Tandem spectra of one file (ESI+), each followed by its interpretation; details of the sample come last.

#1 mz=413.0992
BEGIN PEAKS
108.0458   7
136.0387   22 "C7H6NO2+"
144.0820   6
178.0504   16
179.0520   9
196.0588   17 "C9H10NO4+"
208.0295   12
218.0405   100 "C9H9NNaO4+"
219.0399   7 "C13H8NaO2+"
226.0357   16
END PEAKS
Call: The ion is C18H18N2NaO8+. Likely class: Benzene and substituted derivatives. RT 1.7 min.

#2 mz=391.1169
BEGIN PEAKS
108.0438   7 "C6H6NO+"
110.0590   3
136.0384   46 "C7H6NO2+"
137.0420   6
152.0697   6 "C8H10NO2+"
178.0492   100 "C9H8NO3+"
179.0536   9
180.0524   1
196.0595   61 "C9H10NO4+"
197.0631   6
END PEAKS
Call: The ion is C18H19N2O8+. RT 1.7 min.

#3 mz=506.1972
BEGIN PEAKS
119.0712   13 "C8H9N+•"
136.0747   27 "C8H10NO+"
252.1005   27 "C16H14NO2+"
254.1156   26 "C16H16NO2+"
269.1294   53 "C21H17+"
270.1309   16
298.1053   20 "C17H16NO4+"
315.1346   100
316.1385   23
478.1964   18 "C26H28N3O6+ loss of CO"
END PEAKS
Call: C27H28N3O7+; most likely C27H27N3O7 as [M+H]+. No structure assigned. RT 2.8 min.
Candidates for C27H27N3O7 [M+H]+, with the chance of each: NC1Cc2ccc(O)c(c2)Oc2ccc(cc2)CC(C(=O)O)NC(=O)C(Cc2ccc(O)cc2)NC1=O (in silico) (0.14); NC1Cc2ccc(cc2)Oc2cc(ccc2O)CC(C(=O)O)N=C(O)C(Cc2ccc(O)cc2)N=C1O (in silico) (0.03); none of these (0.83)

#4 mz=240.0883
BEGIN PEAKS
106.0648   53 "C7H8N+"
107.0351   23 "C6H5NO+•"
134.0596   53 "C8H8NO+"
135.0298   90 "C7H5NO2+•"
153.0421   48
157.0652   43
162.0539   100 "C9H8NO2+ loss of C2H6O3"
163.0560   10
180.0661   26
199.1093   11
END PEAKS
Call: C11H14NO5+; most likely C11H13NO5 as [M+H]+. No structure assigned. Likely class: Carboxylic acids and derivatives. RT 3.0 min.

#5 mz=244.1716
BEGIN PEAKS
133.0636   47 "C9H9O+"
145.0640   24 "C10H9O+ loss of C6H13N"
157.0644   100 "C11H9O+ loss of C5H13N"
158.0675   11
159.0792   10 "C11H11O+ loss of C5H11N"
185.0980   6
199.1115   74
200.1151   9
201.1264   34 "C14H17O+ loss of C2H5N"
244.1703   14 "C16H22NO+ (precursor)"
END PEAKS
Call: The ion is C16H22NO+. Likely class: Morphinans. RT 3.1 min.

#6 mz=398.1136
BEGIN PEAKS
120.0791   23 "C8H10N+"
136.0738   20
137.0788   15
204.0442   11
306.0921   11
334.0918   24 "C12H11FN8O3+•"
362.0870   100 "C16H9FN9O+ loss of 2 H2O"
363.0944   25 "C16H10FN9O+•"
380.0998   42 "C16H11FN9O2+ loss of H2O"
381.1003   24
END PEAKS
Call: Precursor ion composition C16H13FN9O3+; no structure assigned. RT 3.1 min.

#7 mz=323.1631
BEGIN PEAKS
96.0804   9 "C6H10N+"
106.0640   4
124.0748   46 "C7H10NO+"
125.0788   4
136.0746   80 "C8H10NO+"
137.0795   8
138.0877   5
164.0701   100 "C9H10NO2+"
165.0729   5
182.0809   10
END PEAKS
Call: The ion is C16H23N2O5+. RT 3.2 min.

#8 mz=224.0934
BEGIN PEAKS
80.0483   42 "C5H6N+"
81.0520   6
92.0486   9 "C6H6N+"
108.0437   100 "C6H6NO+"
109.0457   12
110.0580   10
136.0386   88 "C7H6NO2+ loss of C4H8O2"
137.0415   6
178.0854   7 "C10H12NO2+ loss of CH2O2"
206.0802   29 "C11H12NO3+ loss of H2O"
END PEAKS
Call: C11H14NO4+; most likely C11H13NO4 as [M+H]+. No structure assigned. Likely class: Benzene and substituted derivatives. RT 3.4 min.
Candidates for C11H13NO4 [M+H]+, with the chance of each: 5-(butanoylamino)-2-hydroxybenzoic acid, CCCC(=O)Nc1ccc(O)c(C(=O)O)c1 (0.48); 2-hydroxy-5-(2-methylpropanoylamino)benzoic acid, CC(C)C(=O)Nc1ccc(O)c(C(=O)O)c1 (0.06); none of these (0.46)

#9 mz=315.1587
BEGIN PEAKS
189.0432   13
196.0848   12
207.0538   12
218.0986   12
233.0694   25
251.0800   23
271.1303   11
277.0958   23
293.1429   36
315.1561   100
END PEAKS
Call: No confident match or formula. RT 3.4 min.

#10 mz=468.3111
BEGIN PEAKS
110.0709   47 "C5H8N3+"
124.0745   9 "C7H10NO+"
156.0756   44 "C6H10N3O2+"
157.0836   5
180.1022   12
181.1049   5
422.3018   30
423.2957   8
424.3115   6
468.3060   100 "C24H42N3O6+ (precursor)"
END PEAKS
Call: C24H42N3O6+; most likely C24H41N3O6 as [M+H]+. No structure assigned. RT 4.0 min.

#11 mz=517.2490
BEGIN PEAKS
95.0484   32 "C6H7O+"
145.1011   25 "C11H13+"
159.0801   35 "C11H11O+"
173.0948   26 "C12H13O+"
185.0957   100 "C13H13O+"
199.1106   34 "C14H15O+"
223.1115   29
237.1262   36 "C17H17O+"
245.1166   46 "C15H17O3+"
351.1963   36
END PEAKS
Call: C28H37O9+; most likely C28H36O9 as [M+H]+. No structure assigned. RT 4.8 min.

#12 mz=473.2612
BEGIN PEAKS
135.1159   18 "C10H15+"
147.1157   10 "C11H15+"
149.1320   10 "C11H17+"
161.1305   11 "C12H17+"
163.1471   11 "C12H19+"
195.1381   12
247.1695   10
275.2010   16 "C15H31O2S+"
357.2781   100 "C21H41O2S+"
358.2786   18
END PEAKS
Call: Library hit: Ursodeoxycholic acid 3-sulfate; C24H40O7S; [M+H]+; CC(CCC(=O)O)C1CCC2C3C(O)CC4CC(OS(=O)(=O)O)CCC4(C)C3CCC12C. Class: Steroids and steroid derivatives. RT 5.1 min.

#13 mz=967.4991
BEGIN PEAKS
357.2794   5 "C21H41O2S+"
358.2792   5
392.3216   5
397.2699   100
398.2739   28
415.2833   5
490.2929   4
491.3008   6 "C25H47O7S+"
495.2358   16
771.5432   5
END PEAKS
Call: The ion is C48H80NaO14S2+. RT 5.1 min.
Candidates for C24H40O7S [2M+Na]+, with the chance of each: CC(CCC(=O)O)C1CCC2C3CCC4CC(OS(=O)(=O)O)CCC4(C)C3CC(O)C12C (0.30); Ursodeoxycholic acid 3-sulfate, CC(CCC(=O)O)C1CCC2C3C(O)CC4CC(OS(=O)(=O)O)CCC4(C)C3CCC12C (0.05); none of these (0.65)

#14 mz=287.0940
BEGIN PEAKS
84.9586   3
95.0845   3
133.0634   25 "C9H9O+"
134.0338   3
134.0622   3
153.0169   100 "C7H5O4+"
154.0213   3
161.0593   16 "C10H9O2+"
183.1733   3
240.2379   4
END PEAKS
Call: Putatively isosakuranetin (C16H14O5, [M+H]+): O=C1CC(c2ccc(OC)cc2)Oc2cc(O)cc(O)c21. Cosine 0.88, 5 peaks. RT 5.2 min.

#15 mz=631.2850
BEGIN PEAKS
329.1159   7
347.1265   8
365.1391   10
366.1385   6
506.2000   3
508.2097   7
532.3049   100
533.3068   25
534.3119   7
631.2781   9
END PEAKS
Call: Unassigned. RT 5.4 min.

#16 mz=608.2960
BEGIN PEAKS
177.1275   8
203.1445   7 "C11H23OS+"
217.1588   10
236.0909   12 "C12H14NO4+"
321.2604   15
339.2673   25 "C24H35O+"
340.2681   7
492.3108   100 "C28H46NO4S+"
493.3139   32
494.3187   7
END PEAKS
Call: C31H46NO9S+; most likely C31H45NO9S as [M+H]+. No structure assigned. RT 5.5 min.
Candidates for C31H45NO9S [M+H]+, with the chance of each: CC(CCC(=O)Nc1ccc(O)c(C(=O)O)c1)C1CCC2C3CCC4CC(OS(=O)(=O)O)CCC4(C)C3CC(O)C12C (in silico) (0.21); none of these (0.79)

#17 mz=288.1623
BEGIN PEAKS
86.0962   35 "C5H12N+"
103.0539   66 "C8H7+"
115.0528   37 "C9H7+"
131.0485   100 "C9H7O+"
132.0535   16
135.0430   51 "C8H7O2+"
143.0463   23
161.0587   37 "C10H9O2+"
171.0423   16 "C11H7O2+"
201.0553   43
END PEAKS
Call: C17H22NO3+; most likely C17H21NO3 as [M+H]+. No structure assigned. Likely class: Benzodioxoles. RT 5.5 min.
Candidates for C17H21NO3 [M+H]+, with the chance of each: 5-(1,3-benzodioxol-5-yl)-1-piperidin-1-ylpent-4-en-1-one, O=C(CCC=Cc1ccc2c(c1)OCO2)N1CCCCC1 (in silico) (0.15); none of these (0.85)

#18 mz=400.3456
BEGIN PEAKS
67.0537   5 "C5H7+"
81.0687   5 "C6H9+"
85.0277   100 "C4H5O2+"
144.1023   12
165.1628   5 "C12H21+"
167.1044   5
203.1747   6
283.2643   7
359.2931   5
400.3408   30 "C23H46NO4+ (precursor)"
END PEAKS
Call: The ion is C23H46NO4+. Likely class: Fatty Acyls. RT 6.8 min.

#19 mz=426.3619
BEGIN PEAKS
83.0842   8 "C6H11+"
85.0071   5
85.0277   100 "C4H5O2+"
86.0284   4
107.0883   4
144.0994   15
149.1287   5
151.0745   4 "C9H11O2+"
265.2537   4
END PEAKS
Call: The ion is C25H48NO4+. RT 7.0 min.

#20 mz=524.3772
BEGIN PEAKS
104.1059   20 "C5H14NO+"
124.9981   8 "C2H6O4P+"
179.1067   5
184.0736   100 "C12H10NO+"
339.2184   14
341.3039   6 "C21H41O3+"
354.2978   5 "C21H40NO3+"
504.3643   5
506.3644   7
524.3699   5 "C26H55NO7P+ (precursor)"
END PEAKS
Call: The ion is C26H55NO7P+. Likely class: Glycerophospholipids. RT 7.1 min.

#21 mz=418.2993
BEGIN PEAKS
108.0435   20 "C6H6NO+"
134.0232   15 "C7H4NO2+"
136.0387   100 "C7H6NO2+"
152.0341   26 "C7H6NO3+"
154.0494   18 "C7H8NO3+"
218.0832   13
232.0948   14 "C13H14NO3+"
246.1111   9 "C14H16NO3+"
339.2254   10
400.2865   15
END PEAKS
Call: The ion is C25H40NO4+. Likely class: Benzene and substituted derivatives. RT 7.2 min.

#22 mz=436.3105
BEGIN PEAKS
108.0439   15 "C6H6NO+"
136.0386   100 "C7H6NO2+"
152.0336   30 "C7H6NO3+"
154.0488   23 "C7H8NO3+"
180.0269   11
218.0805   14 "C12H12NO3+"
232.0965   15
400.2828   13 "C25H38NO3+ loss of 2 H2O"
418.2946   43
419.2992   9
END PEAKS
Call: C25H42NO5+; most likely C25H41NO5 as [M+H]+. No structure assigned. Likely class: Benzene and substituted derivatives. RT 7.2 min.
Candidates for C25H41NO5 [M+H]+, with the chance of each: CCCCCCC(O)CCCCCCCCCCC(=O)Nc1ccc(O)c(C(=O)O)c1 (in silico) (0.21); none of these (0.79)

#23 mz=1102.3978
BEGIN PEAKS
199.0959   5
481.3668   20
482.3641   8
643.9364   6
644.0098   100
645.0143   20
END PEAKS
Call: Unassigned. RT 7.3 min.

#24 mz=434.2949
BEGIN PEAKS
71.0855   17 "C5H11+"
81.0694   17 "C6H9+"
109.0995   12 "C8H13+"
123.1154   10 "C9H15+"
136.0383   100 "C7H6NO2+"
141.1270   16 "C9H17O+"
154.0500   49
355.2141   14
373.2214   16 "C22H31NO4+•"
418.2961   9
END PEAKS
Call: The ion is C25H40NO5+. RT 7.3 min.

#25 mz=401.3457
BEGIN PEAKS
81.0698   5 "C6H9+"
137.0584   100 "C8H9O2+"
138.0631   9
139.0625   5
163.0763   16
177.0899   26 "C11H13O2+"
191.1064   8 "C12H15O2+"
313.2073   6
331.2180   6
END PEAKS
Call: The ion is C27H45O2+. Likely class: Prenol lipids. RT 8.4 min.
Candidates for C27H44O2 [M+H]+, with the chance of each: CC(=CCCC1(C)CCc2cc(O)cc(C)c2O1)CCCC(C)CCCC(C)C (0.30); none of these (0.70)

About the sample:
Species: Homo sapiens
MS platform: maXis
Preparation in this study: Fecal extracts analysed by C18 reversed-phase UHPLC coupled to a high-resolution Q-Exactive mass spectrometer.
Material: feces
Clinical group: ulcerative colitis
Dataset: IBD Severity Part 2 Human Samples
Tags: Human, IBD, Fecal, Serum
MassIVE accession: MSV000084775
